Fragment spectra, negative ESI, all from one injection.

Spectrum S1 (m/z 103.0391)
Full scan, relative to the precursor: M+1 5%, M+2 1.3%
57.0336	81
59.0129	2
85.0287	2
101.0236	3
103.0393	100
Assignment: The ion is C4H7O3-. It comes off at 6.6 min. Energy setting: 30.
Peaks:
  103.0393 precursor
  57.0336 C3H5O- (CH2O2 lost)

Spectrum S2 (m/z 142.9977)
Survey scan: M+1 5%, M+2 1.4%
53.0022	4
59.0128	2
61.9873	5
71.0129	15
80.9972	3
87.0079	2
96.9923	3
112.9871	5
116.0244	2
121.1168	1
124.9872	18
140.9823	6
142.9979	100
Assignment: The ion is C5H3O5-. It comes off at 6.6 min. Energy setting: 30.
Peaks:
  142.9979 precursor
  112.9871 C4HO4- (CH2O lost)
  96.9923 C4HO3- (CH2O2 lost)
  87.0079 C3H3O3- (C2O2 lost)
  80.9972 C4HO2- (CH2O3 lost)
  71.0129 C3H3O2- (C2O3 lost)
  59.0128 C2H3O2- (C3O3 lost)
  53.0022 C3HO- (C2H2O4 lost)

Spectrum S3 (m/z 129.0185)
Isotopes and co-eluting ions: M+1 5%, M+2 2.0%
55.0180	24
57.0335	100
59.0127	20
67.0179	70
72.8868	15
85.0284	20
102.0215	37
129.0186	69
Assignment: The ion is C5H5O4-. May be an in-source fragment. It comes off at 6.6 min. Energy setting: 30.
Peaks:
  129.0186 precursor
  85.0284 C4H5O2- (CO2 lost)
  67.0179 C4H3O- (CH2O3 lost)
  59.0127 C2H3O2- (C3H2O2 lost)
  57.0335 C3H5O- (C2O3 lost)
  55.0180 C3H3O- (C2H2O3 lost)

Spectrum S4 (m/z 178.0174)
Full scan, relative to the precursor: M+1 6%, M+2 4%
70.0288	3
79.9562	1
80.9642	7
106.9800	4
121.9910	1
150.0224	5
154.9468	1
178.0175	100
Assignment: C5H8NO4S-; most likely C5H9NO4S as [M-H]-. No structure assigned. Likely class: Organic sulfonic acids and derivatives. It comes off at 6.6 min. Energy setting: 30.
Chance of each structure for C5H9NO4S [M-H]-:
  O=CC=CNCCS(=O)(=O)O (in silico) (0.16)
  2-(prop-2-enoylamino)ethanesulfonic acid, C=CC(=O)NCCS(=O)(=O)O (0.06)
  C=CN(C=O)CCS(=O)(=O)O (in silico) (0.04)
  none of these (0.74)
Peaks:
  178.0175 precursor
  150.0224 C4H8NO3S- (CO lost)
  121.9910 C2H4NO3S- (C3H4O lost)
  106.9800 C2H3O3S- (C3H5NO lost)
  80.9642 HO3S- (C5H7NO lost)
  70.0288 C3H4NO-

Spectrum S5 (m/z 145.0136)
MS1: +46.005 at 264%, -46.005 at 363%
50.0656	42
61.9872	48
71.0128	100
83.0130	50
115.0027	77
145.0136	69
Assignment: The ion is C5H5O5-. It comes off at 6.6 min. Energy setting: 30.
Peaks:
  145.0136 precursor
  115.0027 C4H3O4- (CH2O lost)
  83.0130 C4H3O2- (CH2O3 lost)
  71.0128 C3H3O2- (C2H2O3 lost)

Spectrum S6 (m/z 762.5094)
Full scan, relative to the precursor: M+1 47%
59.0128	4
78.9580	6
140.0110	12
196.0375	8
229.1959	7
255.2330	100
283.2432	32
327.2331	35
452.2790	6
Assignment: Level 3: PE 16:0_22:6 | C43H74NO8P | [M-H]-. Chain lengths come from the fragments; sn-positions and double-bond positions are open. It comes off at 6.6 min. Energy setting: 30.
Peaks:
  452.2790 C28H38NO4-
  327.2331 C22H31O2-
  283.2432 C21H31-
  255.2330 C16H31O2-
  229.1959 C17H25-
  196.0375 C5H11NO5P-
  140.0110 C2H7NO4P-
  78.9580 O3P-
  59.0128 C2H3O2-

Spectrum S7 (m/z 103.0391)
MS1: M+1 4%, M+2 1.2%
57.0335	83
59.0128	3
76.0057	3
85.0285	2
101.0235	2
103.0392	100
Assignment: The ion is C4H7O3-. It comes off at 6.6 min. Energy setting: 30.
Peaks:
  103.0392 precursor
  57.0335 C3H5O- (CH2O2 lost)

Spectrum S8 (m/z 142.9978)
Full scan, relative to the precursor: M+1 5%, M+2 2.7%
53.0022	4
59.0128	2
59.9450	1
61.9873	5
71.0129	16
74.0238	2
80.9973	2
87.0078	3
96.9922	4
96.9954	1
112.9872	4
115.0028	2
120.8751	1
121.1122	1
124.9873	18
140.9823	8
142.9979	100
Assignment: The ion is C5H3O5-. It comes off at 6.6 min. Energy setting: 30.
Peaks:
  142.9979 precursor
  115.0028 C4H3O4- (CO lost)
  112.9872 C4HO4- (CH2O lost)
  96.9922 C4HO3- (CH2O2 lost)
  87.0078 C3H3O3- (C2O2 lost)
  80.9973 C4HO2- (CH2O3 lost)
  71.0129 C3H3O2- (C2O3 lost)
  59.0128 C2H3O2- (C3O3 lost)
  53.0022 C3HO- (C2H2O4 lost)

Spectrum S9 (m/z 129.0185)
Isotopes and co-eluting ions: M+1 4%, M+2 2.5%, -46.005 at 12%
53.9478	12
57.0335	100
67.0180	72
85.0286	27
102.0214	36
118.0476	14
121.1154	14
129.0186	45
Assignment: The ion is C5H5O4-. May be an in-source fragment. It comes off at 6.6 min. Energy setting: 30.
Peaks:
  129.0186 precursor
  85.0286 C4H5O2- (CO2 lost)
  67.0180 C4H3O- (CH2O3 lost)
  57.0335 C3H5O- (C2O3 lost)

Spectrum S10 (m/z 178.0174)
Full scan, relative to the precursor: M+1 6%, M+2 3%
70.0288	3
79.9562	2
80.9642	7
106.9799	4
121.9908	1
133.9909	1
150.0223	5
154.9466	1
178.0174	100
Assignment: C5H8NO4S-; most likely C5H9NO4S as [M-H]-. No structure assigned. Likely class: Organic sulfonic acids and derivatives. It comes off at 6.7 min. Energy setting: 30.
Chance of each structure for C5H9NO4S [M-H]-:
  O=CC=CNCCS(=O)(=O)O (in silico) (0.16)
  2-(prop-2-enoylamino)ethanesulfonic acid, C=CC(=O)NCCS(=O)(=O)O (0.06)
  C=CN(C=O)CCS(=O)(=O)O (in silico) (0.04)
  none of these (0.74)
Peaks:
  178.0174 precursor
  150.0223 C4H8NO3S- (CO lost)
  133.9909 C3H4NO3S- (C2H4O lost)
  121.9908 C2H4NO3S- (C3H4O lost)
  106.9799 C2H3O3S- (C3H5NO lost)
  80.9642 HO3S- (C5H7NO lost)
  70.0288 C3H4NO-

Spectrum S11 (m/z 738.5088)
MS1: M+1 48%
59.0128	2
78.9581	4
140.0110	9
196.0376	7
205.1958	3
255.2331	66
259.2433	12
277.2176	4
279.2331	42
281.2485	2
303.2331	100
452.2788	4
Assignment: Level 3: PE 36:4 | C41H74NO8P | [M-H]-. Only the total of carbons and double bonds is known. It comes off at 6.7 min. Energy setting: 30.
Peaks:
  452.2788 C21H43NO7P-
  303.2331 C20H31O2-
  279.2331 C18H31O2-
  259.2433 C19H31-
  255.2331 C16H31O2-
  140.0110 C2H7NO4P-
  78.9581 O3P-

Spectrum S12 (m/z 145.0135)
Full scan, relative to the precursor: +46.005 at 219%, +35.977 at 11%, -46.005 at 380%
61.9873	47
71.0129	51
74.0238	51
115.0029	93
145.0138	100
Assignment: The ion is C5H5O5-. It comes off at 6.7 min. Energy setting: 30.
Peaks:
  145.0138 precursor
  115.0029 C4H3O4- (CH2O lost)
  71.0129 C3H3O2- (C2H2O3 lost)

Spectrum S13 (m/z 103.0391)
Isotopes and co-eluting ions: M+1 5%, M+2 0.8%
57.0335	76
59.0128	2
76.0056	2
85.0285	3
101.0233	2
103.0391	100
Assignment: The ion is C4H7O3-. It comes off at 6.7 min. Energy setting: 30.
Peaks:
  103.0391 precursor
  57.0335 C3H5O- (CH2O2 lost)

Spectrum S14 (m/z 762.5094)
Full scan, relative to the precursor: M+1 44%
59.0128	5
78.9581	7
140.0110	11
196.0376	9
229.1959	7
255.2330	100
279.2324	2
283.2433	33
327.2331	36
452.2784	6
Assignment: Fragments are those of a phosphatidylethanolamine. Mass fits PE 16:0_22:6, C43H74NO8P, as [M-H]-. It comes off at 6.7 min. Energy setting: 30.
Peaks:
  327.2331 C22H31O2-
  283.2433 C21H31-
  255.2330 C16H31O2-
  229.1959 C17H25-
  196.0376 C5H11NO5P-
  140.0110 C2H7NO4P-
  78.9581 O3P-
  59.0128 C2H3O2-

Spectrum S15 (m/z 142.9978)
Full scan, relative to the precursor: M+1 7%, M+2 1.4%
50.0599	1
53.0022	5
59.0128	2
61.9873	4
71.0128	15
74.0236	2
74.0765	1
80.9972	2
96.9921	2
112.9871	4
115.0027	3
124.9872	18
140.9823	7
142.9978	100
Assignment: The ion is C5H3O5-. It comes off at 6.7 min. Energy setting: 30.
Peaks:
  142.9978 precursor
  115.0027 C4H3O4- (CO lost)
  112.9871 C4HO4- (CH2O lost)
  96.9921 C4HO3- (CH2O2 lost)
  80.9972 C4HO2- (CH2O3 lost)
  71.0128 C3H3O2- (C2O3 lost)
  59.0128 C2H3O2- (C3O3 lost)
  53.0022 C3HO- (C2H2O4 lost)

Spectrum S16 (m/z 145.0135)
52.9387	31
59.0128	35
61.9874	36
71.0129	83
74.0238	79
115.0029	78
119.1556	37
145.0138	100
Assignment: The ion is C5H5O5-. It comes off at 6.7 min. Energy setting: 30.
Peaks:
  145.0138 precursor
  115.0029 C4H3O4- (CH2O lost)
  71.0129 C3H3O2- (C2H2O3 lost)
  59.0128 C2H3O2- (C3H2O3 lost)

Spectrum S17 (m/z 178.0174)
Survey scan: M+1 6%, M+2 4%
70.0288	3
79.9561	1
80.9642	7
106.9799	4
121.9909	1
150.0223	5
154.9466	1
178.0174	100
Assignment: C5H8NO4S-; most likely C5H9NO4S as [M-H]-. No structure assigned. Likely class: Organic sulfonic acids and derivatives. It comes off at 6.7 min. Energy setting: 30.
Chance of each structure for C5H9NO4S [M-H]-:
  O=CC=CNCCS(=O)(=O)O (in silico) (0.16)
  2-(prop-2-enoylamino)ethanesulfonic acid, C=CC(=O)NCCS(=O)(=O)O (0.06)
  C=CN(C=O)CCS(=O)(=O)O (in silico) (0.04)
  none of these (0.74)
Peaks:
  178.0174 precursor
  150.0223 C4H8NO3S- (CO lost)
  121.9909 C2H4NO3S- (C3H4O lost)
  106.9799 C2H3O3S- (C3H5NO lost)
  80.9642 HO3S- (C5H7NO lost)
  70.0288 C3H4NO-

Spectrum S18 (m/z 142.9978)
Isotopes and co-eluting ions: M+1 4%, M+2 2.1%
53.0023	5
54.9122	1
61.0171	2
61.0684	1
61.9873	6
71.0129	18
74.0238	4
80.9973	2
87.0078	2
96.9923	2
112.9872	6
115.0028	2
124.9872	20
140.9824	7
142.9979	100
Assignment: The ion is C5H3O5-. It comes off at 6.8 min. Energy setting: 30.
Peaks:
  142.9979 precursor
  115.0028 C4H3O4- (CO lost)
  112.9872 C4HO4- (CH2O lost)
  96.9923 C4HO3- (CH2O2 lost)
  87.0078 C3H3O3- (C2O2 lost)
  80.9973 C4HO2- (CH2O3 lost)
  71.0129 C3H3O2- (C2O3 lost)
  53.0023 C3HO- (C2H2O4 lost)

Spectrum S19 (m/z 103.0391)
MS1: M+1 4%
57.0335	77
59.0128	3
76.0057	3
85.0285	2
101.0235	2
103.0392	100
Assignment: The ion is C4H7O3-. It comes off at 6.8 min. Energy setting: 30.
Peaks:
  103.0392 precursor
  57.0335 C3H5O- (CH2O2 lost)

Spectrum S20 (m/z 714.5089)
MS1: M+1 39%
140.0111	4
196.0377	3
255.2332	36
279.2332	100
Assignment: Level 3: PE 16:0_18:2 | C39H74NO8P | [M-H]-. It comes off at 6.8 min. Energy setting: 30.
Peaks:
  279.2332 C18H31O2-
  255.2332 C16H31O2-

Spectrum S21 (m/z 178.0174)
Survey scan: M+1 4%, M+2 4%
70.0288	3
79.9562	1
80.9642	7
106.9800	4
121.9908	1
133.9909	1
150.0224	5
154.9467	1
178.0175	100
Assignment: C5H8NO4S-; most likely C5H9NO4S as [M-H]-. No structure assigned. Likely class: Organic sulfonic acids and derivatives. It comes off at 6.8 min. Energy setting: 30.
Chance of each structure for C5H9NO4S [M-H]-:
  O=CC=CNCCS(=O)(=O)O (in silico) (0.16)
  2-(prop-2-enoylamino)ethanesulfonic acid, C=CC(=O)NCCS(=O)(=O)O (0.06)
  C=CN(C=O)CCS(=O)(=O)O (in silico) (0.04)
  none of these (0.74)
Peaks:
  178.0175 precursor
  150.0224 C4H8NO3S- (CO lost)
  133.9909 C3H4NO3S- (C2H4O lost)
  121.9908 C2H4NO3S- (C3H4O lost)
  106.9800 C2H3O3S- (C3H5NO lost)
  80.9642 HO3S- (C5H7NO lost)
  70.0288 C3H4NO-

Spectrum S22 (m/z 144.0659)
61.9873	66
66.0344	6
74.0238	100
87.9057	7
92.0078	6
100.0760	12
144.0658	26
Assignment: The ion is C6H10NO3-. Likely class: Carboxylic acids and derivatives. It comes off at 6.8 min. Energy setting: 30.
Peaks:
  144.0658 precursor
  100.0760 C5H10NO- (CO2 lost)
  74.0238 C2H4NO2- (C4H6O lost)
  66.0344 C4H4N- (C2H6O3 lost)

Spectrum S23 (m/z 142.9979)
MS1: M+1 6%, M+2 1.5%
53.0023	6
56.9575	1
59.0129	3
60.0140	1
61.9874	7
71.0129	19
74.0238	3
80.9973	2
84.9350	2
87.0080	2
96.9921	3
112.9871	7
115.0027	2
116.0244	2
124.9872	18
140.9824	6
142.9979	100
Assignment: The ion is C5H3O5-. It comes off at 6.8 min. Energy setting: 30.
Peaks:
  142.9979 precursor
  115.0027 C4H3O4- (CO lost)
  112.9871 C4HO4- (CH2O lost)
  96.9921 C4HO3- (CH2O2 lost)
  87.0080 C3H3O3- (C2O2 lost)
  80.9973 C4HO2- (CH2O3 lost)
  71.0129 C3H3O2- (C2O3 lost)
  59.0129 C2H3O2- (C3O3 lost)
  53.0023 C3HO- (C2H2O4 lost)

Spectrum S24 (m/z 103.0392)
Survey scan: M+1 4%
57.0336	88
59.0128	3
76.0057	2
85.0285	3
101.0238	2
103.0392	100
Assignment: The ion is C4H7O3-. It comes off at 6.8 min. Energy setting: 30.
Peaks:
  103.0392 precursor
  57.0336 C3H5O- (CH2O2 lost)

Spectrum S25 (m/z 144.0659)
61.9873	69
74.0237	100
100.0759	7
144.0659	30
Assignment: The ion is C6H10NO3-. Likely class: Carboxylic acids and derivatives. It comes off at 6.9 min. Energy setting: 30.
Peaks:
  144.0659 precursor
  100.0759 C5H10NO- (CO2 lost)
  74.0237 C2H4NO2- (C4H6O lost)

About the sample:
Organism or sample type: Mus musculus
Acquired on: Thermo Q Exactive HF-X Orbitrap
Extract: acetonitrile/methanol/water 4/4/2
Material: Liver
Treatment: fasting 18 h
Genotype: hepatic Pptc7 knockout
Method: HILIC negative mode
Sample: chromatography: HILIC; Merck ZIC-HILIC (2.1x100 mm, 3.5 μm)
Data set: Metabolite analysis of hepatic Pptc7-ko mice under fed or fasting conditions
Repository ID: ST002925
